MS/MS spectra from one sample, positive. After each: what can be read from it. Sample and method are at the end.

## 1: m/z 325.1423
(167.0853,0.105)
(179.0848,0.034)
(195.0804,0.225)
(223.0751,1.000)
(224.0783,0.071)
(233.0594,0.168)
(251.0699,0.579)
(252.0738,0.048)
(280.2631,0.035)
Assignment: Ion C20H21O4+, likely [M+H]+ of C20H20O4; structure open. RT = 25.1 min.
Peak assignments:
  251.0699 = C16H11O3+ (C4H10O lost)
  223.0751 = C15H11O2+ (C5H10O2 lost)
  195.0804 = C14H11O+ (C6H10O3 lost)
  167.0853 = C13H11+ (C7H10O4 lost)

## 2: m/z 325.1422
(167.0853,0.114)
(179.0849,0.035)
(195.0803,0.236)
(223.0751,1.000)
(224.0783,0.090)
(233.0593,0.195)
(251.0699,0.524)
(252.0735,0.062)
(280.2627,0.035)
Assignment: Ion C20H21O4+, likely [M+H]+ of C20H20O4; structure open. RT = 25.1 min.
Candidates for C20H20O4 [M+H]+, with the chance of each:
  diethyl (E)-2,3-diphenylbut-2-enedioate, CCOC(=O)C(=C(C(=O)OCC)c1ccccc1)c1ccccc1 (0.18)
  none of these (0.82)
Peak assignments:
  251.0699 = C16H11O3+ (C4H10O lost)
  223.0751 = C15H11O2+ (C5H10O2 lost)
  195.0803 = C14H11O+ (C6H10O3 lost)
  167.0853 = C13H11+ (C7H10O4 lost)

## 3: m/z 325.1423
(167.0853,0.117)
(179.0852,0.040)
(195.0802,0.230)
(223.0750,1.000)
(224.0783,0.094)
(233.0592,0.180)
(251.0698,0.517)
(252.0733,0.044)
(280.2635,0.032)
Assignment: Ion C20H21O4+, likely [M+H]+ of C20H20O4; structure open. RT = 25.2 min.
Candidates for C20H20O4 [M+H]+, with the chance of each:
  diethyl (E)-2,3-diphenylbut-2-enedioate, CCOC(=O)C(=C(C(=O)OCC)c1ccccc1)c1ccccc1 (0.18)
  none of these (0.82)
Peak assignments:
  251.0698 = C16H11O3+ (C4H10O lost)
  223.0750 = C15H11O2+ (C5H10O2 lost)
  195.0802 = C14H11O+ (C6H10O3 lost)
  167.0853 = C13H11+ (C7H10O4 lost)

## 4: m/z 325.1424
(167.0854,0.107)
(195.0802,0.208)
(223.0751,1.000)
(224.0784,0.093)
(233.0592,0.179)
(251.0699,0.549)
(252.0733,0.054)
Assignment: Ion C20H21O4+, likely [M+H]+ of C20H20O4; structure open. RT = 25.2 min.
Peak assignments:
  251.0699 = C16H11O3+ (C4H10O lost)
  223.0751 = C15H11O2+ (C5H10O2 lost)
  195.0802 = C14H11O+ (C6H10O3 lost)
  167.0854 = C13H11+ (C7H10O4 lost)

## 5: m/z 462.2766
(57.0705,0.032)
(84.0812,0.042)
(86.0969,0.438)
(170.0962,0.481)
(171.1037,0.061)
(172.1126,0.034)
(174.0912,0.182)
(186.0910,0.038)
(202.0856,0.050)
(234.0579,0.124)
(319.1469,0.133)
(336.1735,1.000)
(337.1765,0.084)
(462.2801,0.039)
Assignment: Ion C25H40N3O3S+, likely [M+H]+ of C25H39N3O3S; structure open. Class: Naphthalenes. RT = 25.2 min.
Candidates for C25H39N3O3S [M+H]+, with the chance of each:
  CCCCCCCC(=O)NCCCCCNS(=O)(=O)c1cccc2c(N(C)C)cccc12 (in silico) (0.15)
  none of these (0.85)
Peak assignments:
  462.2801 = precursor
  336.1735 = C17H26N3O2S+ (C8H14O lost)
  319.1469 = C17H23N2O2S+ (C8H17NO lost)
  234.0579 = C12H12NO2S+
  174.0912 = C11H12NO+
  170.0962 = C12H12N+
  86.0969 = C5H12N+
  84.0812 = C5H10N+

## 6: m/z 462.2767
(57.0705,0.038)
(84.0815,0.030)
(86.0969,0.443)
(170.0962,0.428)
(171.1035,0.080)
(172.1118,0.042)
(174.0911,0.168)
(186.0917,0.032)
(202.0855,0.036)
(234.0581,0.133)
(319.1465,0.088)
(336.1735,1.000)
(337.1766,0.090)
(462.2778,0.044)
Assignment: Ion C25H40N3O3S+, likely [M+H]+ of C25H39N3O3S; structure open. Class: Naphthalenes. RT = 25.2 min.
Candidates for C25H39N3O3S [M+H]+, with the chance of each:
  CCCCCCCC(=O)NCCCCCNS(=O)(=O)c1cccc2c(N(C)C)cccc12 (in silico) (0.15)
  none of these (0.85)
Peak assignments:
  462.2778 = precursor
  336.1735 = C17H26N3O2S+ (C8H14O lost)
  234.0581 = C12H12NO2S+
  174.0911 = C11H12NO+
  172.1118 = C12H14N+
  170.0962 = C12H12N+
  86.0969 = C5H12N+

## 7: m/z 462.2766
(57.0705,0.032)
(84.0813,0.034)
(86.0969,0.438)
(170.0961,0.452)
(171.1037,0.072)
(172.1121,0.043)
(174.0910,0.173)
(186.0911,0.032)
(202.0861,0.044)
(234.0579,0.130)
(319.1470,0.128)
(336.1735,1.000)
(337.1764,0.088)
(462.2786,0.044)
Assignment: Ion C25H40N3O3S+, likely [M+H]+ of C25H39N3O3S; structure open. Class: Naphthalenes. RT = 25.2 min.
Candidates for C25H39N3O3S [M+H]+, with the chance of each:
  CCCCCCCC(=O)NCCCCCNS(=O)(=O)c1cccc2c(N(C)C)cccc12 (in silico) (0.15)
  none of these (0.85)
Peak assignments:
  462.2786 = precursor
  336.1735 = C17H26N3O2S+ (C8H14O lost)
  319.1470 = C17H23N2O2S+ (C8H17NO lost)
  234.0579 = C12H12NO2S+
  202.0861 = C12H12NO2+
  174.0910 = C11H12NO+
  172.1121 = C12H14N+
  170.0961 = C12H12N+
  86.0969 = C5H12N+

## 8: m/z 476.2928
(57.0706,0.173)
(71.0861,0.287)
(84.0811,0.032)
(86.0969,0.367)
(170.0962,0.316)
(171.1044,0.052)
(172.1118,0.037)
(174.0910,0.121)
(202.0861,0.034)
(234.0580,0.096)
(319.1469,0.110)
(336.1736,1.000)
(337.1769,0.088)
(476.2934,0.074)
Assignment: Ion C26H42N3O3S+, likely [M+H]+ of C26H41N3O3S; structure open. Class: Naphthalenes. RT = 26.2 min.
Peak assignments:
  476.2934 = precursor
  336.1736 = C17H26N3O2S+ (C9H16O lost)
  319.1469 = C17H23N2O2S+ (C9H19NO lost)
  234.0580 = C12H12NO2S+
  174.0910 = C11H12NO+
  170.0962 = C12H12N+
  86.0969 = C5H12N+
  71.0861 = C5H11+
  57.0706 = C4H9+

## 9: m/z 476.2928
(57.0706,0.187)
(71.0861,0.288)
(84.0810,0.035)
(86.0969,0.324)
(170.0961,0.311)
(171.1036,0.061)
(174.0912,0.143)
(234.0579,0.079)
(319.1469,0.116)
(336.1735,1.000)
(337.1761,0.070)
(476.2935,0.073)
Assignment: Ion C26H42N3O3S+, likely [M+H]+ of C26H41N3O3S; structure open. Class: Naphthalenes. RT = 26.2 min.
Peak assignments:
  476.2935 = precursor
  336.1735 = C17H26N3O2S+ (C9H16O lost)
  319.1469 = C17H23N2O2S+ (C9H19NO lost)
  174.0912 = C11H12NO+
  170.0961 = C12H12N+
  86.0969 = C5H12N+
  71.0861 = C5H11+
  57.0706 = C4H9+

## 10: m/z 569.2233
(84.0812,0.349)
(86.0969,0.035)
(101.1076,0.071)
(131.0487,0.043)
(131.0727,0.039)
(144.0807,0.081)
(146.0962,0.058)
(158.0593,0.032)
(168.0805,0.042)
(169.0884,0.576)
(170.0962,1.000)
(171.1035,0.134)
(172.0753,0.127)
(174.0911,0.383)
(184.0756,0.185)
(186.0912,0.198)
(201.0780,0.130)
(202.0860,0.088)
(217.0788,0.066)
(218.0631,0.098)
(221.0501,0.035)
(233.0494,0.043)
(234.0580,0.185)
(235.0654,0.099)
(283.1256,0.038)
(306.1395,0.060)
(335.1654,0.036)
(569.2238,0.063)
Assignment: Ion formula C29H37N4O4S2+; adduct and structure open. Class: Naphthalenes. RT = 26.2 min.
Peak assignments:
  569.2238 = precursor
  235.0654 = C10H11N4OS+
  234.0580 = C12H12NO2S+
  233.0494 = C10H9N4OS+
  218.0631 = C12H12NOS+
  202.0860 = C12H12NO2+
  186.0912 = C12H12NO+
  174.0911 = C11H12NO+
  172.0753 = C11H10NO+
  170.0962 = C12H12N+
  169.0884 = C12H11N+•
  146.0962 = C10H12N+
  144.0807 = C10H10N+
  131.0487 = C9H7O+
  101.1076 = C5H13N2+
  84.0812 = C5H10N+

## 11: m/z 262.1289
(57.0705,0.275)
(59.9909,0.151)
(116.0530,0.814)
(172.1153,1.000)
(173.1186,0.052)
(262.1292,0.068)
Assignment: Ion C12H24NOS2+, likely [M+H]+ of C12H23NOS2; structure open. RT = 26.7 min.
Candidates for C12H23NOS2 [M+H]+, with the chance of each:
  CCCCN(CCCC)C(=S)SCC(C)=O (in silico) (0.15)
  CCCCN(CCCC)C(=S)SCC1CO1 (in silico) (0.03)
  none of these (0.82)
Peak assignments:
  262.1292 = precursor
  172.1153 = C9H18NS+ (C3H6OS lost)
  116.0530 = C5H10NS+ (C7H14OS lost)
  59.9909 = CH2NS+
  57.0705 = C4H9+

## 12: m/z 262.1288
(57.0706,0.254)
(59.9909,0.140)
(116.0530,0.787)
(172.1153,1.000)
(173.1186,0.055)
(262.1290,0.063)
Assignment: Ion C12H24NOS2+, likely [M+H]+ of C12H23NOS2; structure open. RT = 26.7 min.
Candidates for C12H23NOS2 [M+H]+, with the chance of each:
  CCCCN(CCCC)C(=S)SCC(C)=O (in silico) (0.15)
  CCCCN(CCCC)C(=S)SCC1CO1 (in silico) (0.03)
  none of these (0.82)
Peak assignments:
  262.1290 = precursor
  172.1153 = C9H18NS+ (C3H6OS lost)
  116.0530 = C5H10NS+ (C7H14OS lost)
  59.9909 = CH2NS+
  57.0706 = C4H9+

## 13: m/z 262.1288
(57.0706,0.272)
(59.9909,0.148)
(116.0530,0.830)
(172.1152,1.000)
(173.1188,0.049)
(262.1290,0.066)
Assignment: Ion C12H24NOS2+, likely [M+H]+ of C12H23NOS2; structure open. RT = 26.8 min.
Candidates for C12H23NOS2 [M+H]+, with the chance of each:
  CCCCN(CCCC)C(=S)SCC(C)=O (in silico) (0.15)
  CCCCN(CCCC)C(=S)SCC1CO1 (in silico) (0.03)
  none of these (0.82)
Peak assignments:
  262.1290 = precursor
  172.1152 = C9H18NS+ (C3H6OS lost)
  116.0530 = C5H10NS+ (C7H14OS lost)
  59.9909 = CH2NS+
  57.0706 = C4H9+

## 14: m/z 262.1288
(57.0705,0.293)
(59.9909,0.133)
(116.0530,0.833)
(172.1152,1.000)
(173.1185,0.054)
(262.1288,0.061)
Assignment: Ion C12H24NOS2+, likely [M+H]+ of C12H23NOS2; structure open. RT = 26.8 min.
Candidates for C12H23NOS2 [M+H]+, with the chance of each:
  CCCCN(CCCC)C(=S)SCC(C)=O (in silico) (0.15)
  CCCCN(CCCC)C(=S)SCC1CO1 (in silico) (0.03)
  none of these (0.82)
Peak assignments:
  262.1288 = precursor
  172.1152 = C9H18NS+ (C3H6OS lost)
  116.0530 = C5H10NS+ (C7H14OS lost)
  59.9909 = CH2NS+
  57.0705 = C4H9+

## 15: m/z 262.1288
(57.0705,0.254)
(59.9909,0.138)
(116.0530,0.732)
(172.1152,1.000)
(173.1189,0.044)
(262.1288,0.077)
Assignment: Ion C12H24NOS2+, likely [M+H]+ of C12H23NOS2; structure open. RT = 26.8 min.
Candidates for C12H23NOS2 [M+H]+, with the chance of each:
  CCCCN(CCCC)C(=S)SCC(C)=O (in silico) (0.15)
  CCCCN(CCCC)C(=S)SCC1CO1 (in silico) (0.03)
  none of these (0.82)
Peak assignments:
  262.1288 = precursor
  172.1152 = C9H18NS+ (C3H6OS lost)
  116.0530 = C5H10NS+ (C7H14OS lost)
  59.9909 = CH2NS+
  57.0705 = C4H9+

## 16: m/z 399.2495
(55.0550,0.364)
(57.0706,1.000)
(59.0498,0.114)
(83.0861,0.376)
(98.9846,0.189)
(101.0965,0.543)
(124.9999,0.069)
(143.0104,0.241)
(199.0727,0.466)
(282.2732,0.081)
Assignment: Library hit: Tri(butoxyethyl)phosphate; C18H39O7P; [M+H]+; C(COCCCC)OP(=O)(OCCOCCCC)OCCOCCCC. Regioisomers cannot be ruled out by MS2. Class: Organic acids and derivatives > Organic phosphoric acids and derivatives. RT = 27.1 min.
Peak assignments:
  199.0727 = C6H16O5P+
  143.0104 = C2H8O5P+
  124.9999 = C2H6O4P+
  101.0965 = C6H13O+ from *CCOCCCC
  98.9846 = H4O4P+
  83.0861 = C6H11+
  59.0498 = C3H7O+
  57.0706 = C4H9+ from *CCCC
  55.0550 = C4H7+

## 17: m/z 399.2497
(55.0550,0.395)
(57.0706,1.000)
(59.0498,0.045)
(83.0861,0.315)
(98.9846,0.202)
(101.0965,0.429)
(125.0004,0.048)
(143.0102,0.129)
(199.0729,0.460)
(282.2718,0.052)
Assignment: Tri(butoxyethyl)phosphate, C18H39O7P, [M+H]+, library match (level 2). SMILES O(CCCC)CCOP(=O)(OCCOCCCC)OCCOCCCC Isomers are not excluded. Compound class: Organic acids and derivatives / Organic phosphoric acids and derivatives. RT = 27.1 min.
Peak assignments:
  199.0729 = C6H16O5P+
  143.0102 = C2H8O5P+
  125.0004 = C2H6O4P+
  101.0965 = C6H13O+ from *CCOCCCC
  98.9846 = H4O4P+
  83.0861 = C6H11+
  59.0498 = C3H7O+
  57.0706 = C4H9+ from *CCCC
  55.0550 = C4H7+

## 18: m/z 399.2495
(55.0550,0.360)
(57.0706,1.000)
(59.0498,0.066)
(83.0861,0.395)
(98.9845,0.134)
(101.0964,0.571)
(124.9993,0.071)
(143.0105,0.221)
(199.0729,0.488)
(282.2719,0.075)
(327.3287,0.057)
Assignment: [M+H]+ of Tri(butoxyethyl)phosphate (C18H39O7P); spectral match. CCCCOCCOP(=O)(OCCOCCCC)OCCOCCCC Isomers are not excluded. Class: Organic acids and derivatives / Organic phosphoric acids and derivatives. RT = 27.1 min.
Peak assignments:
  199.0729 = C6H16O5P+
  143.0105 = C2H8O5P+
  124.9993 = C2H6O4P+
  101.0964 = C6H13O+
  98.9845 = H4O4P+
  83.0861 = C6H11+
  59.0498 = C3H7O+
  57.0706 = C4H9+
  55.0550 = C4H7+

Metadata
Source given for the study: environmental samples
Method: carboxylic derivatization
Data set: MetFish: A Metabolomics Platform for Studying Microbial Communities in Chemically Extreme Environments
